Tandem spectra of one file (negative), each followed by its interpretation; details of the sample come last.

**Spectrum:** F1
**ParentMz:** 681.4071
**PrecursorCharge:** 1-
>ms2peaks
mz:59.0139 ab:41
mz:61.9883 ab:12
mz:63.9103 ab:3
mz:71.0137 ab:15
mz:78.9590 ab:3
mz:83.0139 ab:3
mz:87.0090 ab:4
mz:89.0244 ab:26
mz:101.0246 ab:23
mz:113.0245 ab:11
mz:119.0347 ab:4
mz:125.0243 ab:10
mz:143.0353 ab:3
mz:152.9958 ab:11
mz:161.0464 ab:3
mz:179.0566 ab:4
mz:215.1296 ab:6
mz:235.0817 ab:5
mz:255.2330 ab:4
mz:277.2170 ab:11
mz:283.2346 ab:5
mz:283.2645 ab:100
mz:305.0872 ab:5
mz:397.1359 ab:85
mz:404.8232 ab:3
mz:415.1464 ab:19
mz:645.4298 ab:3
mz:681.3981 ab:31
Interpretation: Ion formula C33H61O14-; adduct and structure open. Collision energy 27.5.

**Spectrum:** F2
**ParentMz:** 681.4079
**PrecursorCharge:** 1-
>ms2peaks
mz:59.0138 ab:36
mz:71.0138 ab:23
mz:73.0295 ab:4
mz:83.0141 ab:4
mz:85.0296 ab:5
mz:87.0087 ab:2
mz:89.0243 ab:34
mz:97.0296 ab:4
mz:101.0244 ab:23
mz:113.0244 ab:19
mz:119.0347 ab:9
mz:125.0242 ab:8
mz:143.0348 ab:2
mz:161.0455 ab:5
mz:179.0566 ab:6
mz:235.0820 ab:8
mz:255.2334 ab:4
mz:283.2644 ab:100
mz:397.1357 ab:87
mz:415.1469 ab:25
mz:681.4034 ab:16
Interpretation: Ion formula C33H61O14-; adduct and structure open. Collision energy 27.5.

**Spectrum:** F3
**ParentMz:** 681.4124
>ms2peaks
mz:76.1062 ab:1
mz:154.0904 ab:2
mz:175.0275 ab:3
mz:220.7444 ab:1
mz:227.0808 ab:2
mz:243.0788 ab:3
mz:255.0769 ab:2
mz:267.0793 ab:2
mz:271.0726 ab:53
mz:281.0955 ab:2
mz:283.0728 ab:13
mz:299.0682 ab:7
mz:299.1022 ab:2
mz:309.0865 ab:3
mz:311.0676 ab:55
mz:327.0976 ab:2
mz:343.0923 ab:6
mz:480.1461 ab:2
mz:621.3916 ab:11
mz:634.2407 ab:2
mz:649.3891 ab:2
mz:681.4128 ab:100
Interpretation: Unassigned. Collision energy 27.5.

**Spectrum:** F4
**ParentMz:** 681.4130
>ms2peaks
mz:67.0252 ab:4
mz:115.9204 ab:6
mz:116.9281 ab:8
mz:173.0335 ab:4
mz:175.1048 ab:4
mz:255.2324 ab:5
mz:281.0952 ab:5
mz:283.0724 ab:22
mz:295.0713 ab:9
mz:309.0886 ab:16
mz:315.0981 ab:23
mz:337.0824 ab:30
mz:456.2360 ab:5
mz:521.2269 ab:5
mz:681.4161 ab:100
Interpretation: No annotation. Collision energy 27.5.

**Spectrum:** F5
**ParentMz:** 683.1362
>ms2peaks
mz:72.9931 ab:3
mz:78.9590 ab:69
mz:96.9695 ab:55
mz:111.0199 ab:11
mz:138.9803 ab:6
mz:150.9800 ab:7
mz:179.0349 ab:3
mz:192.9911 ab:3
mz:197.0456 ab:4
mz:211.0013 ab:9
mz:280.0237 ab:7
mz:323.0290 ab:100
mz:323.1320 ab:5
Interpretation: No confident match or formula. Collision energy 27.5.

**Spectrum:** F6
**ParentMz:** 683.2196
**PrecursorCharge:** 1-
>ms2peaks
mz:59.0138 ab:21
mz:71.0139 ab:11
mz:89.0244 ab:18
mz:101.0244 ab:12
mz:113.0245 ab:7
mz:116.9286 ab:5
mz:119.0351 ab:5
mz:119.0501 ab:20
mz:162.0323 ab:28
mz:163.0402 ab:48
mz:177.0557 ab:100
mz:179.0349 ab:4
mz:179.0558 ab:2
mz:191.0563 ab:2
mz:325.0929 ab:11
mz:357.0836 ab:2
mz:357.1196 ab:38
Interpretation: Ion formula C31H39O17-; adduct and structure open. Collision energy 27.5.

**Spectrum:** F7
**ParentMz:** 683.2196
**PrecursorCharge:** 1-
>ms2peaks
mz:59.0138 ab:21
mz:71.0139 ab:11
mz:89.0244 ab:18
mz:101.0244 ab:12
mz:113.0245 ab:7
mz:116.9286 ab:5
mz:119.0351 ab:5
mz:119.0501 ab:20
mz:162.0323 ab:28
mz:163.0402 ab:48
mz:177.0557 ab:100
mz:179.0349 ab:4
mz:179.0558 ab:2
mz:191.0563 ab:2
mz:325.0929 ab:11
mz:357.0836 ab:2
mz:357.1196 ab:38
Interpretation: Ion formula C31H39O17-; adduct and structure open. Collision energy 27.5.

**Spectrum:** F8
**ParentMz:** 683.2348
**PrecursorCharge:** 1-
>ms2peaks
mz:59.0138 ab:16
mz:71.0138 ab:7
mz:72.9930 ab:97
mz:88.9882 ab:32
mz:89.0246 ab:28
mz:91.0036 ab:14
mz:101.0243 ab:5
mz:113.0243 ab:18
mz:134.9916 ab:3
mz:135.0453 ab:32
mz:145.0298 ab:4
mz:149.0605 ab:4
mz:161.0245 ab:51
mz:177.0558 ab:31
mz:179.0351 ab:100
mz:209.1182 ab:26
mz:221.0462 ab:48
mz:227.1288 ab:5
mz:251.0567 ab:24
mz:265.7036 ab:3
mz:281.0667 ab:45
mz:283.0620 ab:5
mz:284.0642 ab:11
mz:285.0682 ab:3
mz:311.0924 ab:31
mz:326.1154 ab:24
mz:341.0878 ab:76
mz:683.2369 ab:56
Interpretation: C35H39O14-; most likely C35H40O14 as [M-H]-. No structure assigned. Collision energy 27.5.
Chance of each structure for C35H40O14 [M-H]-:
- 0.13 COc1cc(C2Oc3c(OC)cc(CCCO)cc3C2COC2OC(COC(=O)C=Cc3ccc(O)c(O)c3)C(O)C(O)C2O)ccc1O (in silico)
- 0.87 something else

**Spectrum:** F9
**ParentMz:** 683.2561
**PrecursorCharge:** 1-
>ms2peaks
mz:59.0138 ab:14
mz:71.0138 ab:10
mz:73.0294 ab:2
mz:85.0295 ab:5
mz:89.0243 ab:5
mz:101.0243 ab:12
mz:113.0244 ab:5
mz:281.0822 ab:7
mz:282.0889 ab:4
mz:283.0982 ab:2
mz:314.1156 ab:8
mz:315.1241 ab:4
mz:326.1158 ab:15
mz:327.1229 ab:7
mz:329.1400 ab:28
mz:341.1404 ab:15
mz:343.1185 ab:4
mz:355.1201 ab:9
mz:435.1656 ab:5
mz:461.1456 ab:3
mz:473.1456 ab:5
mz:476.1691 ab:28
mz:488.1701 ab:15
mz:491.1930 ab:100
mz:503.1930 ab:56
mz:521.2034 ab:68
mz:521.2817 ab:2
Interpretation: C32H43O16-; most likely C32H44O16 as [M-H]-. No structure assigned. Collision energy 27.5.

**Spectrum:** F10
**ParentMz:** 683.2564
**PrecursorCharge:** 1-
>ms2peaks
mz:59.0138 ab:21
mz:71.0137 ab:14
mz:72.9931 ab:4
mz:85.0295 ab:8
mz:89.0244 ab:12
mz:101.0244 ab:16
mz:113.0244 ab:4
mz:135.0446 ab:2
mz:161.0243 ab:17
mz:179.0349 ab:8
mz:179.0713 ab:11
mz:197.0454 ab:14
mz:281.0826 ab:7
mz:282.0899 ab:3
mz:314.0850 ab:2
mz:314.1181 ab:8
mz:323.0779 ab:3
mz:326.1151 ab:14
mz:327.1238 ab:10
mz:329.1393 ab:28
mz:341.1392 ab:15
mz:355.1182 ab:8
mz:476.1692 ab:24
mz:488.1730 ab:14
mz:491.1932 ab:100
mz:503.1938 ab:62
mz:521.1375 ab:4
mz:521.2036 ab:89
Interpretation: C32H43O16-; most likely C32H44O16 as [M-H]-. No structure assigned. Class: 2-arylbenzofuran flavonoids. Collision energy 27.5.

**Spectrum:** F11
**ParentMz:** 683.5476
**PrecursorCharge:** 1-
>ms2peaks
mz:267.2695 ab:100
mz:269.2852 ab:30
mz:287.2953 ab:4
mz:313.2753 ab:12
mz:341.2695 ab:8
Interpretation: Ion formula C40H75O8-; adduct and structure open. Collision energy 27.5.

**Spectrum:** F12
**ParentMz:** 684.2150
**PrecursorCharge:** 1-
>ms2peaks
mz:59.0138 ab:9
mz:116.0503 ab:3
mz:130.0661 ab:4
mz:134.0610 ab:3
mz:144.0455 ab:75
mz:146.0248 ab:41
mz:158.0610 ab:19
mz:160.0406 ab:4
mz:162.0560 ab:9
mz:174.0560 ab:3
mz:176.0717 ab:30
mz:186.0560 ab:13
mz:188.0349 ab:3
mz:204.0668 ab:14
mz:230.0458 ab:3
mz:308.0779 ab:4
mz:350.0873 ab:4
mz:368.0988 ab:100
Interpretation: Level 4: C30H39NO17 | [M-H]-. Collision energy 27.5.

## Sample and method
Study organism: Coptis chinensis
Instrument: Q Exactive
Title: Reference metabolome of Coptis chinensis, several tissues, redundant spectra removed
